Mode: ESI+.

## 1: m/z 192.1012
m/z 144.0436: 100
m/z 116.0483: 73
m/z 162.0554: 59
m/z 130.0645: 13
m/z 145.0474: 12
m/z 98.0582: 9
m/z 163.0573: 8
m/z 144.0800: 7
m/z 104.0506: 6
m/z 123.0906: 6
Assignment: Composition C11H14NO2+; not identified further. It comes off at 1.9 min.
Fragment ions: 98.0582 C5H8NO+ (loss of C6H6O) | 104.0506 C7H6N+ (loss of C4H8O2) | 116.0483 C8H6N+ (loss of C3H8O2) | 130.0645 C9H8N+ (loss of C2H6O2) | 144.0436 C9H6NO+ (loss of C2H8O) | 144.0800 C10H10N+ (loss of CH4O2) | 162.0554 C9H8NO2+ (loss of C2H6)

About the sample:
Organism: Photorhabdus or Xenorhabdus
MS platform: impact
Preparation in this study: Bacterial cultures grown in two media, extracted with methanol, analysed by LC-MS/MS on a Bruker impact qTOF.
Material: bacterial culture extract
Extract: methanol
Method: Bruker impact qTOF LC-MS/MS
Project: PhotoXeno Thai screen
